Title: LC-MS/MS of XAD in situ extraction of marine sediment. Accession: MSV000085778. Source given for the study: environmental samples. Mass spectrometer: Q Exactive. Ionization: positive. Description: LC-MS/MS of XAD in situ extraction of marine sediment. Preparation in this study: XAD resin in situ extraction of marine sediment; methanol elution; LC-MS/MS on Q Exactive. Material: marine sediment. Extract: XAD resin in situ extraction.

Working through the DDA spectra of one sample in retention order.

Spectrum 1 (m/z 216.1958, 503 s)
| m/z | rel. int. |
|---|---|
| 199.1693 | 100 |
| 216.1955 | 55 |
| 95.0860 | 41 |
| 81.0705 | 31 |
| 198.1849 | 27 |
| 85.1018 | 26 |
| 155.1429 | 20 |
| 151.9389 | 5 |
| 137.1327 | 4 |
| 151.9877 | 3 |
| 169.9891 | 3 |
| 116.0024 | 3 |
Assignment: The ion is C12H26NO2+.
Fragment ions: 216.1955 C12H26NO2+ (precursor); 199.1693 C12H23O2+ loss of NH3; 198.1849 C12H24NO+ loss of H2O; 155.1429 C10H19O+ loss of C2H7NO; 137.1327 C10H17+ loss of C2H9NO2; 95.0860 C7H11+ loss of C5H15NO2; 85.1018 C6H13+ loss of C6H13NO2; 81.0705 C6H9+ loss of C6H17NO2

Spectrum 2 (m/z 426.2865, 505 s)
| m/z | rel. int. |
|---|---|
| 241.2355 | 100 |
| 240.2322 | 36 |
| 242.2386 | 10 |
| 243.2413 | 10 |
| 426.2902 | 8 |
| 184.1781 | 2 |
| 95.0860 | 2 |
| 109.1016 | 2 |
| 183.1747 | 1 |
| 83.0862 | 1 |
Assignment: Unassigned.

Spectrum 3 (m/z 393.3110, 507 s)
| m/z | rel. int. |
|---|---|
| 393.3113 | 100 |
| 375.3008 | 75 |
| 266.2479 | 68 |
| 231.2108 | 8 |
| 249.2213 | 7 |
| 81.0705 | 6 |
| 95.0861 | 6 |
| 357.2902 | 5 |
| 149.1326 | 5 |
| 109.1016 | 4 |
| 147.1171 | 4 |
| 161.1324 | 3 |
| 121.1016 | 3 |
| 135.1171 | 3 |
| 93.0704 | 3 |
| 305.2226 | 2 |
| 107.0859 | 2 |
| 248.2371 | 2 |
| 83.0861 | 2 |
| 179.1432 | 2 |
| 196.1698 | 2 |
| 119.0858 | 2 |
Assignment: The ion is C23H41N2O3+.
Fragment ions: 393.3113 C23H41N2O3+ (precursor); 375.3008 C23H39N2O2+ loss of H2O; 357.2902 C23H37N2O+ loss of 2 H2O; 266.2479 C17H32NO+ loss of C6H9NO2; 249.2213 C17H29O+ loss of C6H12N2O2; 231.2108 C17H27+ loss of C6H14N2O3; 161.1324 C12H17+; 149.1326 C11H17+; 147.1171 C11H15+; 109.1016 C8H13+; 95.0861 C7H11+; 81.0705 C6H9+

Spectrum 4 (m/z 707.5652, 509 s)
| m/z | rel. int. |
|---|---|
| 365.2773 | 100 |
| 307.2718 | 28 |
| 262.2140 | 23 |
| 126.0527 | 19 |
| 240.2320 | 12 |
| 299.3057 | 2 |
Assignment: The ion is C38H76N4NaO6+.
Fragment ions: 240.2320 C15H30NO+; 126.0527 C4H9NNaO2+

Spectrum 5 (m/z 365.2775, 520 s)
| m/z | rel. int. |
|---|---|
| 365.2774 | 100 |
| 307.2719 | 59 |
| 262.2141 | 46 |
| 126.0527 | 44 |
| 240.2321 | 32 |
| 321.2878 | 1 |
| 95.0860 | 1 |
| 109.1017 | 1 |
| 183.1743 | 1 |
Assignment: Lauramidopropyl betaine, CCCCCCCCCCCC(=O)NCCC[N+](C)(C)CC(=O)[O-] or a close isomer (C19H38N2O3, [M+Na]+). Class: Carboxylic acids and derivatives.
Chance of each structure for C19H38N2O3 [M+Na]+: Lauramidopropyl betaine, CCCCCCCCCCCC(=O)NCCC[N+](C)(C)CC(=O)[O-]: 0.94; other: 0.06
Fragment ions: 365.2774 C19H38N2NaO3+ (precursor); 307.2719 C17H36N2NaO+ loss of C2H2O2; 262.2141 C15H29NNaO+ loss of C4H9NO2; 240.2321 C15H30NO+ loss of C4H8NNaO2; 126.0527 C4H9NNaO2+

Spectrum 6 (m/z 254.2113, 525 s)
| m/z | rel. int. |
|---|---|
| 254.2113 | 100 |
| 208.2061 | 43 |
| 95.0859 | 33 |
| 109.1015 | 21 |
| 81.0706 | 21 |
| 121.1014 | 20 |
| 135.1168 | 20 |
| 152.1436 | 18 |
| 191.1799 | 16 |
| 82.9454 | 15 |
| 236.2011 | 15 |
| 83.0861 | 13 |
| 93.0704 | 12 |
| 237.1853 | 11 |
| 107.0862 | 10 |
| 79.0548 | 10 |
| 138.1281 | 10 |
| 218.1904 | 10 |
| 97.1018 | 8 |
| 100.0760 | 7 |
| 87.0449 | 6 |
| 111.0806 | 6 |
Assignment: The ion is C15H28NO2+.
Fragment ions: 254.2113 C15H28NO2+ (precursor); 237.1853 C15H25O2+ loss of NH3; 236.2011 C15H26NO+ loss of H2O; 218.1904 C15H24N+ loss of 2 H2O; 208.2061 C14H26N+ loss of CH2O2; 191.1799 C14H23+ loss of CH5NO2; 152.1436 C10H18N+ loss of C5H10O2; 138.1281 C9H16N+ loss of C6H12O2; 135.1168 C10H15+ loss of C5H13NO2; 121.1014 C9H13+ loss of C6H15NO2; 111.0806 C7H11O+ loss of C8H17NO; 109.1015 C8H13+ loss of C7H15NO2; 107.0862 C8H11+ loss of C7H17NO2; 100.0760 C5H10NO+ loss of C10H18O; 97.1018 C7H13+ loss of C8H15NO2; 95.0859 C7H11+ loss of C8H17NO2; 93.0704 C7H9+ loss of C8H19NO2; 87.0449 C4H7O2+ loss of C11H21N; 83.0861 C6H11+ loss of C9H17NO2; 81.0706 C6H9+ loss of C9H19NO2; 79.0548 C6H7+ loss of C9H21NO2

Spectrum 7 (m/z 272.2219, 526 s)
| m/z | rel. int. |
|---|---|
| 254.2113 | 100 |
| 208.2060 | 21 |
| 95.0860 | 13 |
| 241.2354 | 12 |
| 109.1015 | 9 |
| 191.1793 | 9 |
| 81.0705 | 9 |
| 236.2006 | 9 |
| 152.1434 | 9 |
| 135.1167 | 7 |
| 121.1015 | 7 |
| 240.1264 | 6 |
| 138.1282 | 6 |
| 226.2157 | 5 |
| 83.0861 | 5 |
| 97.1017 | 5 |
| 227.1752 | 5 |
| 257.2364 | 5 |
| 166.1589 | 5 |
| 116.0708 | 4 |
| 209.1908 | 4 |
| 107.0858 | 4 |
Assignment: Likely formula C15H29NO3 ([M+H]+, ion C15H30NO3+).
Chance of each structure for C15H29NO3 [M+H]+: 15-amino-15-oxopentadecanoic acid, NC(=O)CCCCCCCCCCCCCC(=O)O (in silico): 0.16; other: 0.84
Fragment ions: 254.2113 C15H28NO2+ loss of H2O; 236.2006 C15H26NO+ loss of 2 H2O; 209.1908 C14H25O+ loss of CH5NO2; 208.2060 C14H26N+ loss of CH2O2 + H2O; 191.1793 C14H23+ loss of CH7NO3; 166.1589 C11H20N+ loss of C4H10O3; 152.1434 C10H18N+ loss of C5H12O3; 138.1282 C9H16N+ loss of C6H14O3; 135.1167 C10H15+ loss of C5H15NO3; 121.1015 C9H13+ loss of C6H17NO3; 116.0708 C5H10NO2+ loss of C10H20O; 109.1015 C8H13+ loss of C7H17NO3; 97.1017 C7H13+ loss of C8H17NO3; 95.0860 C7H11+ loss of C8H19NO3; 83.0861 C6H11+ loss of C9H19NO3; 81.0705 C6H9+ loss of C9H21NO3

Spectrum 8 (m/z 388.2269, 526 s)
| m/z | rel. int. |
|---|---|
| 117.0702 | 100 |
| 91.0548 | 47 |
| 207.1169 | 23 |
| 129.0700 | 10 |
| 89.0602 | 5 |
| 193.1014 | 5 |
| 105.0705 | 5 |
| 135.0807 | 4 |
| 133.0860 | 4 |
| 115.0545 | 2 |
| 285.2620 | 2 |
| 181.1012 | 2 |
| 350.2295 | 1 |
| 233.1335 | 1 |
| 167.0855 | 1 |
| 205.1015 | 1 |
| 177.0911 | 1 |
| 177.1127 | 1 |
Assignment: The ion is C26H30NO2+.
Fragment ions: 207.1169 C16H15+ loss of C10H15NO2; 193.1014 C15H13+ loss of C11H17NO2; 135.0807 C9H11O+; 129.0700 C10H9+; 117.0702 C9H9+; 105.0705 C8H9+; 91.0548 C7H7+

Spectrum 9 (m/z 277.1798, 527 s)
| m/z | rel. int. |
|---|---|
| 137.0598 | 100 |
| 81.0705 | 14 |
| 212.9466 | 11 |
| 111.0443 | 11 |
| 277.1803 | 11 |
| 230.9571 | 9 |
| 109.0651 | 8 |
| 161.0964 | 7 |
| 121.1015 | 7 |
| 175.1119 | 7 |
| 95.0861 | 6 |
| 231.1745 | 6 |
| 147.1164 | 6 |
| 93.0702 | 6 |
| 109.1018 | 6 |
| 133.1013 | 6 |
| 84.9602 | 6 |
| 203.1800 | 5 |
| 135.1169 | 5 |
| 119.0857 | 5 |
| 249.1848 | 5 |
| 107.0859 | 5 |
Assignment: The ion is C17H25O3+.
Fragment ions: 277.1803 C17H25O3+ (precursor); 249.1848 C16H25O2+ loss of CO; 231.1745 C16H23O+ loss of CH2O2; 203.1800 C15H23+ loss of C2H2O3; 175.1119 C12H15O+ loss of C5H10O2; 161.0964 C11H13O+ loss of C6H12O2; 147.1164 C11H15+ loss of C6H10O3; 137.0598 C8H9O2+ loss of C9H16O; 135.1169 C10H15+ loss of C7H10O3; 133.1013 C10H13+ loss of C7H12O3; 121.1015 C9H13+ loss of C8H12O3; 119.0857 C9H11+ loss of C8H14O3; 111.0443 C6H7O2+ loss of C11H18O; 109.1018 C8H13+ loss of C9H12O3; 109.0651 C7H9O+ loss of C10H16O2; 107.0859 C8H11+ loss of C9H14O3; 95.0861 C7H11+ loss of C10H14O3; 93.0702 C7H9+ loss of C10H16O3; 81.0705 C6H9+ loss of C11H16O3

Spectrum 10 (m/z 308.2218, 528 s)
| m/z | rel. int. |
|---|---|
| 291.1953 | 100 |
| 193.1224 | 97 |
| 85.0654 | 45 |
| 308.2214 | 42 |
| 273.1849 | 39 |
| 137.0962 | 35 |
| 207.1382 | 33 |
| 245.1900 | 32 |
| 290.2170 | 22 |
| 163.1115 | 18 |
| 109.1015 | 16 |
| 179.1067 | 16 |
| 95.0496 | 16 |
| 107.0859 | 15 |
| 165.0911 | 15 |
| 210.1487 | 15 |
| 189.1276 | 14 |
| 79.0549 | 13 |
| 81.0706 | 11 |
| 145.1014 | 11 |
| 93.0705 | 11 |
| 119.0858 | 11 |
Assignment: The ion is C18H30NO3+.
Fragment ions: 308.2214 C18H30NO3+ (precursor); 291.1953 C18H27O3+ loss of NH3; 273.1849 C18H25O2+ loss of H2O + NH3; 245.1900 C17H25O+ loss of CH5NO2; 210.1487 C12H20NO2+ loss of C6H10O; 207.1382 C13H19O2+ loss of C5H11NO; 193.1224 C12H17O2+ loss of C6H13NO; 189.1276 C13H17O+ loss of C5H13NO2; 179.1067 C11H15O2+ loss of C7H15NO; 165.0911 C10H13O2+ loss of C8H17NO; 163.1115 C11H15O+ loss of C7H15NO2; 145.1014 C11H13+ loss of C7H17NO3; 137.0962 C9H13O+ loss of C9H17NO2; 119.0858 C9H11+ loss of C9H19NO3; 109.1015 C8H13+ loss of C10H17NO3; 107.0859 C8H11+; 95.0496 C6H7O+; 93.0705 C7H9+; 85.0654 C5H9O+; 81.0706 C6H9+; 79.0549 C6H7+

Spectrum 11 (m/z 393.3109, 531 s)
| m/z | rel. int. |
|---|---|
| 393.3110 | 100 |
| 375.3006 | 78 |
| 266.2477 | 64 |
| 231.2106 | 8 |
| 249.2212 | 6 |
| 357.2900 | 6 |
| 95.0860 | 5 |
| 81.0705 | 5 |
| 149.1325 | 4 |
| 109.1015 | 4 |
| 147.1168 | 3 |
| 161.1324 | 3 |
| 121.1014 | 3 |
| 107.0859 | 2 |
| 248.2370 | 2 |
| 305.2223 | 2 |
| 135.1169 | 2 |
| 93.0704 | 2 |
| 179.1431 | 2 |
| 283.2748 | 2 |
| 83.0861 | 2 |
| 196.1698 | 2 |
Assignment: The ion is C23H41N2O3+.
Fragment ions: 393.3110 C23H41N2O3+ (precursor); 375.3006 C23H39N2O2+ loss of H2O; 357.2900 C23H37N2O+ loss of 2 H2O; 266.2477 C17H32NO+ loss of C6H9NO2; 249.2212 C17H29O+ loss of C6H12N2O2; 231.2106 C17H27+ loss of C6H14N2O3; 149.1325 C11H17+; 147.1168 C11H15+; 109.1015 C8H13+; 95.0860 C7H11+; 81.0705 C6H9+

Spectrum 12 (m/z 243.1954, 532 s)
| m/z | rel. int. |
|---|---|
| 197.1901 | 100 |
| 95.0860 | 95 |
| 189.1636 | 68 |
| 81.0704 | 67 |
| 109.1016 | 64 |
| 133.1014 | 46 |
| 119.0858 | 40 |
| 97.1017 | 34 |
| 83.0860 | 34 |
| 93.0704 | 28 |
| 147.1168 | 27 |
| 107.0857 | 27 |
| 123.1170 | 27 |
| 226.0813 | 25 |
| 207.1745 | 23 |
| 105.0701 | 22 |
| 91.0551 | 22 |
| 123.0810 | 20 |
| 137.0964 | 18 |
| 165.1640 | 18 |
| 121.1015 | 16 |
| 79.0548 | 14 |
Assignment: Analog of 12-Hydroxy lauric acid (O=C(O)CCCCCCCCCCCO); mass difference +26.0157, +C2H2. Formula C14H26O3, [M+H]+. Treat the relationship as a lead only.
Fragment ions: 207.1745 C14H23O+ loss of 2 H2O; 189.1636 C14H21+ loss of 3 H2O; 165.1640 C12H21+ loss of C2H6O3; 147.1168 C11H15+ loss of C3H12O3; 133.1014 C10H13+ loss of C4H14O3; 123.1170 C9H15+ loss of C5H12O3; 123.0810 C8H11O+ loss of C6H16O2; 121.1015 C9H13+ loss of C5H14O3; 119.0858 C9H11+ loss of C5H16O3; 109.1016 C8H13+ loss of C6H14O3; 107.0857 C8H11+ loss of C6H16O3; 105.0701 C8H9+ loss of C6H18O3; 97.1017 C7H13+ loss of C7H14O3; 95.0860 C7H11+ loss of C7H16O3; 93.0704 C7H9+ loss of C7H18O3; 83.0860 C6H11+ loss of C8H16O3; 81.0704 C6H9+ loss of C8H18O3; 79.0548 C6H7+ loss of C8H20O3

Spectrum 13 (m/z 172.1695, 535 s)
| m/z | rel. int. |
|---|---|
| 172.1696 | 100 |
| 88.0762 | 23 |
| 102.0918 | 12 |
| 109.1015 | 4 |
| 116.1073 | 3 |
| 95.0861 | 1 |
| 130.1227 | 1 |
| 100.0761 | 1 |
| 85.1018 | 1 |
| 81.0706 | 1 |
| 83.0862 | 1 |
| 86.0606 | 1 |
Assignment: Likely formula C10H21NO ([M+H]+, ion C10H22NO+).
Chance of each structure for C10H21NO [M+H]+: Decanamide, CCCCCCCCCC(N)=O: 0.20; other: 0.80
Fragment ions: 172.1696 C10H22NO+ (precursor); 130.1227 C7H16NO+ loss of C3H6; 116.1073 C6H14NO+ loss of C4H8; 109.1015 C8H13+ loss of C2H9NO; 102.0918 C5H12NO+ loss of C5H10; 95.0861 C7H11+ loss of C3H11NO; 88.0762 C4H10NO+ loss of C6H12

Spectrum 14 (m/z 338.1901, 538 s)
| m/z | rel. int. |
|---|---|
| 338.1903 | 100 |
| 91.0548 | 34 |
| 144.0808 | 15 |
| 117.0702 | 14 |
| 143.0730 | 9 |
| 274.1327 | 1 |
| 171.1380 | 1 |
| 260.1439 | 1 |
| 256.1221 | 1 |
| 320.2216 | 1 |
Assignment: The ion is C25H24N+.
Fragment ions: 338.1903 C25H24N+ (precursor); 144.0808 C10H10N+ loss of C15H14; 143.0730 C10H9N+•; 117.0702 C9H9+; 91.0548 C7H7+

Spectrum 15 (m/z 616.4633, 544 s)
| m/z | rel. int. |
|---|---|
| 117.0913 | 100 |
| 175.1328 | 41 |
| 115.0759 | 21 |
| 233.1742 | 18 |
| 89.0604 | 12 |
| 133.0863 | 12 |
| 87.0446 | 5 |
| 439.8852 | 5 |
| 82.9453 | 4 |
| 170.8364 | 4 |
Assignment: PPG (10), CC(O)COC(C)COC(C)COC(C)COC(C)COC(C)COC(C)COC(C)COC(C)COC(C)CO or a close isomer (C30H62O11, [M+NH4]+).
Chance of each structure for C30H62O11 [M+NH4]+: PPG (10), CC(O)COC(C)COC(C)COC(C)COC(C)COC(C)COC(C)COC(C)COC(C)COC(C)CO: 0.46; CC(O)COC(C)COC(C)COC(C)COC(C)COCC(C)OCC(C)OCC(C)OCC(C)OCC(C)O: 0.10; other: 0.44
Fragment ions: 175.1328 C9H19O3+; 133.0863 C6H13O3+; 117.0913 C6H13O2+; 115.0759 C6H11O2+; 89.0604 C4H9O2+; 87.0446 C4H7O2+

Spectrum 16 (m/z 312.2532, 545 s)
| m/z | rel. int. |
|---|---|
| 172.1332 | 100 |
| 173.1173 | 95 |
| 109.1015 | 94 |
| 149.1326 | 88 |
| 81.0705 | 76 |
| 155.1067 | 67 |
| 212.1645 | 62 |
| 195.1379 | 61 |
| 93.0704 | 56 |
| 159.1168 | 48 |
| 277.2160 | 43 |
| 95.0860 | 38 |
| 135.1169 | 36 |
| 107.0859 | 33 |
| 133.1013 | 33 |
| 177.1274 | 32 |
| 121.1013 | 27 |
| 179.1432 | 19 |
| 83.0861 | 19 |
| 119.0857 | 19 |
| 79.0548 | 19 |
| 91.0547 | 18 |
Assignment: The ion is C18H34NO3+.
Fragment ions: 277.2160 C18H29O2+ loss of H2O + NH3; 212.1645 C12H22NO2+ loss of C6H12O; 195.1379 C12H19O2+ loss of C6H15NO; 179.1432 C12H19O+ loss of C6H15NO2; 173.1173 C9H17O3+ loss of C9H17N; 172.1332 C9H18NO2+ loss of C9H16O; 159.1168 C12H15+ loss of C6H19NO3; 155.1067 C9H15O2+ loss of C9H19NO; 149.1326 C11H17+ loss of C7H17NO3; 135.1169 C10H15+ loss of C8H19NO3; 133.1013 C10H13+ loss of C8H21NO3; 121.1013 C9H13+ loss of C9H21NO3; 119.0857 C9H11+ loss of C9H23NO3; 109.1015 C8H13+; 107.0859 C8H11+; 95.0860 C7H11+; 93.0704 C7H9+; 91.0547 C7H7+; 83.0861 C6H11+; 81.0705 C6H9+; 79.0548 C6H7+

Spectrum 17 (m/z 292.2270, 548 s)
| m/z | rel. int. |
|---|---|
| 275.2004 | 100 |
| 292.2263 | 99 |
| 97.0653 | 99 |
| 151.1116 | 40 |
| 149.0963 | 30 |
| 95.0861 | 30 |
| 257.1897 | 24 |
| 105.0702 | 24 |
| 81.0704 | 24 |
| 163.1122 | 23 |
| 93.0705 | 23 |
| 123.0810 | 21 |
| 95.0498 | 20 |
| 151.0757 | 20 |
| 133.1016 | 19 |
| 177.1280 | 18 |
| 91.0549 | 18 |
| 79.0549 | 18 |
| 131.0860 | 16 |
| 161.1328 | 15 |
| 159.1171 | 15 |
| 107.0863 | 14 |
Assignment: The ion is C18H30NO2+.
Fragment ions: 292.2263 C18H30NO2+ (precursor); 275.2004 C18H27O2+ loss of NH3; 257.1897 C18H25O+ loss of H2O + NH3; 177.1280 C12H17O+ loss of C6H13NO; 163.1122 C11H15O+ loss of C7H15NO; 161.1328 C12H17+ loss of C6H13NO2; 159.1171 C12H15+ loss of C6H15NO2; 151.1116 C10H15O+ loss of C8H15NO; 151.0757 C9H11O2+ loss of C9H19N; 149.0963 C10H13O+ loss of C8H17NO; 133.1016 C10H13+ loss of C8H17NO2; 131.0860 C10H11+ loss of C8H19NO2; 123.0810 C8H11O+ loss of C10H19NO; 107.0863 C8H11+ loss of C10H19NO2; 105.0702 C8H9+ loss of C10H21NO2; 97.0653 C6H9O+ loss of C12H21NO; 95.0861 C7H11+ loss of C11H19NO2; 95.0498 C6H7O+ loss of C12H23NO; 93.0705 C7H9+ loss of C11H21NO2; 91.0549 C7H7+; 81.0704 C6H9+; 79.0549 C6H7+

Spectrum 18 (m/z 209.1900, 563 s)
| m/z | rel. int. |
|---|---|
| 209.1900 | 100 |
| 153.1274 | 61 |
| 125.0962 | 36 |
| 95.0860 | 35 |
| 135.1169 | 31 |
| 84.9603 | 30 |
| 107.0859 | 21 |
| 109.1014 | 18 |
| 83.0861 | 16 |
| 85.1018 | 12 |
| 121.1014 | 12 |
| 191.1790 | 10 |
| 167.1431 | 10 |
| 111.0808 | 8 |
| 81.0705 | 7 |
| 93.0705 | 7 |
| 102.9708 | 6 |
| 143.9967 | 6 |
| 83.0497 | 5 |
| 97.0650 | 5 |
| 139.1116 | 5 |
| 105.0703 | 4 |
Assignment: The ion is C14H25O+.
Fragment ions: 209.1900 C14H25O+ (precursor); 191.1790 C14H23+ loss of H2O; 167.1431 C11H19O+ loss of C3H6; 153.1274 C10H17O+ loss of C4H8; 139.1116 C9H15O+ loss of C5H10; 135.1169 C10H15+ loss of C4H10O; 125.0962 C8H13O+ loss of C6H12; 121.1014 C9H13+ loss of C5H12O; 111.0808 C7H11O+ loss of C7H14; 109.1014 C8H13+ loss of C6H12O; 107.0859 C8H11+ loss of C6H14O; 105.0703 C8H9+ loss of C6H16O; 97.0650 C6H9O+ loss of C8H16; 95.0860 C7H11+ loss of C7H14O; 93.0705 C7H9+ loss of C7H16O; 85.1018 C6H13+ loss of C8H12O; 83.0861 C6H11+ loss of C8H14O; 83.0497 C5H7O+ loss of C9H18; 81.0705 C6H9+ loss of C8H16O

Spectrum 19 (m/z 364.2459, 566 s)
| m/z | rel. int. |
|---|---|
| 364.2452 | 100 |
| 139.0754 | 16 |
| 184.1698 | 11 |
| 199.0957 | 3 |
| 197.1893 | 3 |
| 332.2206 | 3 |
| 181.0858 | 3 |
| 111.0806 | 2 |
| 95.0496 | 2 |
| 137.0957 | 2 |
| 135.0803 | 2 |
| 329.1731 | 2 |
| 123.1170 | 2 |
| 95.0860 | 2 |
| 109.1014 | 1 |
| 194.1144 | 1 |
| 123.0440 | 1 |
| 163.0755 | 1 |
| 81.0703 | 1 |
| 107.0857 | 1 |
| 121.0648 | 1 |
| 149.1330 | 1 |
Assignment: The ion is C19H35NNaO4+. Another ion of the same compound would help confirm this.
Fragment ions: 364.2452 C19H35NNaO4+ (precursor); 332.2206 C18H31NNaO3+ loss of CH4O; 184.1698 C11H22NO+ loss of C8H13NaO3; 181.0858 C10H13O3+ loss of C9H22NNaO; 163.0755 C10H11O2+; 149.1330 C11H17+; 139.0754 C8H11O2+; 137.0957 C9H13O+; 135.0803 C9H11O+; 123.1170 C9H15+; 123.0440 C7H7O2+; 121.0648 C8H9O+; 111.0806 C7H11O+; 109.1014 C8H13+; 107.0857 C8H11+; 95.0860 C7H11+; 95.0496 C6H7O+; 81.0703 C6H9+

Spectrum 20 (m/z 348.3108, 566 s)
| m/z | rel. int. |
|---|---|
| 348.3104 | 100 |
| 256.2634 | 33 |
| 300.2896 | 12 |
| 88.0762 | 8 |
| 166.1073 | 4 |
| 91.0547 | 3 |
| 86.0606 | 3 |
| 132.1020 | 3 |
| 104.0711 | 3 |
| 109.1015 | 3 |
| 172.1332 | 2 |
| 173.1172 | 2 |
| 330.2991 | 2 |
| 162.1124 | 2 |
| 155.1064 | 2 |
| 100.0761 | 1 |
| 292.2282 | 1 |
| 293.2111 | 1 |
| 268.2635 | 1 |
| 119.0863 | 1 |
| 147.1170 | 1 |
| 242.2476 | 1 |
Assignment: The ion is C19H42NO4+.
Fragment ions: 348.3104 C19H42NO4+ (precursor); 300.2896 C18H38NO2+ loss of CH4O2; 256.2634 C16H34NO+ loss of C3H8O3; 173.1172 C9H17O3+ loss of C10H25NO; 172.1332 C9H18NO2+ loss of C10H24O2; 166.1073 C6H16NO4+ loss of C13H26; 162.1124 C7H16NO3+ loss of C12H26O; 155.1064 C9H15O2+ loss of C10H27NO2; 132.1020 C6H14NO2+; 109.1015 C8H13+; 104.0711 C4H10NO2+; 100.0761 C5H10NO+; 91.0547 C7H7+; 88.0762 C4H10NO+; 86.0606 C4H8NO+

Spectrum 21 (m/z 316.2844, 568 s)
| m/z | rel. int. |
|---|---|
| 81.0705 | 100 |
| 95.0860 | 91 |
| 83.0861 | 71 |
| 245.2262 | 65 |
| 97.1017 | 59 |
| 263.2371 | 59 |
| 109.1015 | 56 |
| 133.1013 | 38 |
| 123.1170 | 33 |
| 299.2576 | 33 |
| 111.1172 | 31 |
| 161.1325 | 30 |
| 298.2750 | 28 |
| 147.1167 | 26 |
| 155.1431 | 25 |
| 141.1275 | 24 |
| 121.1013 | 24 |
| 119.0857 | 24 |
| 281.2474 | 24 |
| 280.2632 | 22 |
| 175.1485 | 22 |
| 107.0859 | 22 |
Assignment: The ion is C18H38NO3+.
Fragment ions: 298.2750 C18H36NO2+ loss of H2O; 281.2474 C18H33O2+ loss of H2O + NH3; 280.2632 C18H34NO+ loss of 2 H2O; 263.2371 C18H31O+ loss of 2 H2O + NH3; 245.2262 C18H29+ loss of H9NO3; 161.1325 C12H17+ loss of C6H21NO3; 155.1431 C10H19O+ loss of C8H19NO2; 147.1167 C11H15+ loss of C7H23NO3; 141.1275 C9H17O+ loss of C9H21NO2; 133.1013 C10H13+ loss of C8H25NO3; 123.1170 C9H15+ loss of C9H23NO3; 121.1013 C9H13+ loss of C9H25NO3; 119.0857 C9H11+ loss of C9H27NO3; 111.1172 C8H15+; 109.1015 C8H13+; 107.0859 C8H11+; 97.1017 C7H13+; 95.0860 C7H11+; 83.0861 C6H11+; 81.0705 C6H9+

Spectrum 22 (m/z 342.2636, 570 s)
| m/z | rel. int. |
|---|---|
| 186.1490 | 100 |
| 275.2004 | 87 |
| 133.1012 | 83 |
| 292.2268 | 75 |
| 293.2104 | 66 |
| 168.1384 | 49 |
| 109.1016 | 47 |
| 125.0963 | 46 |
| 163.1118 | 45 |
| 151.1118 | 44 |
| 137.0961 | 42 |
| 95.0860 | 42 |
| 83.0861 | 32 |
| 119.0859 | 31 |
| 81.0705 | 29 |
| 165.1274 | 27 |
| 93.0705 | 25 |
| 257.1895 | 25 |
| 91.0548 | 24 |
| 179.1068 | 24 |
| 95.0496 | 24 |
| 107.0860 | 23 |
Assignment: The ion is C19H36NO4+.
Fragment ions: 275.2004 C18H27O2+ loss of CH9NO2; 186.1490 C10H20NO2+ loss of C9H16O2; 179.1068 C11H15O2+ loss of C8H21NO2; 168.1384 C10H18NO+ loss of C9H18O3; 165.1274 C11H17O+ loss of C8H19NO3; 163.1118 C11H15O+ loss of C8H21NO3; 151.1118 C10H15O+ loss of C9H21NO3; 137.0961 C9H13O+; 133.1012 C10H13+; 125.0963 C8H13O+; 119.0859 C9H11+; 109.1016 C8H13+; 107.0860 C8H11+; 95.0860 C7H11+; 95.0496 C6H7O+; 93.0705 C7H9+; 91.0548 C7H7+; 83.0861 C6H11+; 81.0705 C6H9+

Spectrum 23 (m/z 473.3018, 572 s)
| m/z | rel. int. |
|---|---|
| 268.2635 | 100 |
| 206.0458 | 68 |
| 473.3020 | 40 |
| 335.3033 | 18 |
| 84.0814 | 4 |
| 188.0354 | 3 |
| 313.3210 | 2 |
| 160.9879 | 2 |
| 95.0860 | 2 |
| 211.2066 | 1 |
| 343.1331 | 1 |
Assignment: Unknown.

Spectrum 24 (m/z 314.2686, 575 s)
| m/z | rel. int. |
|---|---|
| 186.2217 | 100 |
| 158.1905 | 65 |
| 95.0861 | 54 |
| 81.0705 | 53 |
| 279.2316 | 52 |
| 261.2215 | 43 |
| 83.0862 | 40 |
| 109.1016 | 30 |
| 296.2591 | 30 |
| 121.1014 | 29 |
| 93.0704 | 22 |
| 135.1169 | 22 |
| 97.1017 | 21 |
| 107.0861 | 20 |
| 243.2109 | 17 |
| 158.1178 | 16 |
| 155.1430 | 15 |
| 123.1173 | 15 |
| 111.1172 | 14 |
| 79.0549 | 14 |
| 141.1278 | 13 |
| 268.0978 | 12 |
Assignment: The ion is C18H36NO3+.
Fragment ions: 296.2591 C18H34NO2+ loss of H2O; 279.2316 C18H31O2+ loss of H2O + NH3; 261.2215 C18H29O+ loss of 2 H2O + NH3; 243.2109 C18H27+ loss of H9NO3; 186.2217 C12H28N+ loss of C6H8O3; 158.1905 C10H24N+ loss of C8H12O3; 158.1178 C8H16NO2+ loss of C10H20O; 155.1430 C10H19O+ loss of C8H17NO2; 141.1278 C9H17O+ loss of C9H19NO2; 135.1169 C10H15+ loss of C8H21NO3; 123.1173 C9H15+ loss of C9H21NO3; 121.1014 C9H13+ loss of C9H23NO3; 111.1172 C8H15+; 109.1016 C8H13+; 107.0861 C8H11+; 97.1017 C7H13+; 95.0861 C7H11+; 93.0704 C7H9+; 83.0862 C6H11+; 81.0705 C6H9+; 79.0549 C6H7+

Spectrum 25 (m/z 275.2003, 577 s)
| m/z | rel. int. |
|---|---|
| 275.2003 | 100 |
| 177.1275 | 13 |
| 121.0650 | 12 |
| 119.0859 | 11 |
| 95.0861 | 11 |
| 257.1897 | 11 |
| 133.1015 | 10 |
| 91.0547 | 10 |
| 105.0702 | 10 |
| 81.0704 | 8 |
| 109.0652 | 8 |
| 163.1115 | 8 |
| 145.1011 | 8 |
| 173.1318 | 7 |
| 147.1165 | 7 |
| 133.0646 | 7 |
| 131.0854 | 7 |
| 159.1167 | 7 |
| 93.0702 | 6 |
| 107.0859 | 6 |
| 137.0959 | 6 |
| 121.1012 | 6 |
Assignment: The ion is C18H27O2+.
Fragment ions: 275.2003 C18H27O2+ (precursor); 257.1897 C18H25O+ loss of H2O; 177.1275 C12H17O+ loss of C6H10O; 163.1115 C11H15O+ loss of C7H12O; 159.1167 C12H15+ loss of C6H12O2; 147.1165 C11H15+ loss of C7H12O2; 145.1011 C11H13+ loss of C7H14O2; 137.0959 C9H13O+ loss of C9H14O; 133.1015 C10H13+ loss of C8H14O2; 133.0646 C9H9O+ loss of C9H18O; 131.0854 C10H11+ loss of C8H16O2; 121.1012 C9H13+ loss of C9H14O2; 121.0650 C8H9O+ loss of C10H18O; 119.0859 C9H11+ loss of C9H16O2; 109.0652 C7H9O+ loss of C11H18O; 107.0859 C8H11+ loss of C10H16O2; 105.0702 C8H9+ loss of C10H18O2; 95.0861 C7H11+ loss of C11H16O2; 93.0702 C7H9+ loss of C11H18O2; 91.0547 C7H7+ loss of C11H20O2; 81.0704 C6H9+ loss of C12H18O2
